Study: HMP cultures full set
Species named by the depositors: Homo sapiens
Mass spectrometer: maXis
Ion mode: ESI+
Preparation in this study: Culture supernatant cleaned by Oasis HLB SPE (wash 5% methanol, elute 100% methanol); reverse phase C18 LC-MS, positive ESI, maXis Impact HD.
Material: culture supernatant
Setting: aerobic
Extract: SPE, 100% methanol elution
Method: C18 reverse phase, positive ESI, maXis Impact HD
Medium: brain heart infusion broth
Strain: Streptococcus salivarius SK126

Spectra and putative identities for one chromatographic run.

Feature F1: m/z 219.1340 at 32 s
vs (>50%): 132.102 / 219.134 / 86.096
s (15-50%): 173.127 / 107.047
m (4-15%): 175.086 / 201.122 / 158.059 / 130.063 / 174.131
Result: Tentative: Serylleucine (C9H18N2O4, [M+H]+), CC(C)CC(NC(=O)C(N)CO)C(=O)O, or a close isomer. Class: Organic acids and derivatives > Carboxylic acids and derivatives.
Peak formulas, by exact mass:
  m/z 86.096 C5H12N+
  m/z 132.102 C6H14NO2+ (loss of C3H5NO2)
  m/z 173.127 C8H17N2O2+ (loss of CH2O2)
  m/z 201.122 C9H17N2O3+ (loss of H2O)
  m/z 219.134 C9H19N2O4+ (precursor)

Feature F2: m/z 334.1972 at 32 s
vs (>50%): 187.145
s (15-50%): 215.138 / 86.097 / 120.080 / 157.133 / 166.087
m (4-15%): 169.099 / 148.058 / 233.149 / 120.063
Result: Likely formula C14H27N3O6 ([M+H]+, ion C14H28N3O6+). Likely class: Polypeptides. Estimated probability 0.98.
Peak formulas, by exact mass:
  m/z 86.097 C5H12N+
  m/z 157.133 C8H17N2O+
  m/z 166.087 C9H12NO2+
  m/z 187.145 C9H19N2O2+
  m/z 215.138 C10H19N2O3+
  m/z 233.149 C10H21N2O4+

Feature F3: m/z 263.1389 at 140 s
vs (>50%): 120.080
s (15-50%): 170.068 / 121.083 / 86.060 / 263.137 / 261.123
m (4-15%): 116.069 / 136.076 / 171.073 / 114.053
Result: Likely formula C14H18N2O3 ([M+H]+, ion C14H19N2O3+). Likely class: Carboxylic acids and derivatives. Estimated probability 0.94.
Peak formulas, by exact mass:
  m/z 86.060 C4H8NO+
  m/z 116.069 C5H10NO2+
  m/z 136.076 C8H10NO+
  m/z 170.068 C7H10N2O3+•
  m/z 263.137 C14H19N2O3+ (precursor)

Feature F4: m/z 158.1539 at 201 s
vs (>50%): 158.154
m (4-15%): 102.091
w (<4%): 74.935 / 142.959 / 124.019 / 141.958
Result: Likely formula C9H19NO ([M+H]+, ion C9H20NO+). Estimated probability 0.93.
Peak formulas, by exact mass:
  m/z 102.091 C5H12NO+ (loss of C4H8)
  m/z 158.154 C9H20NO+ (precursor)
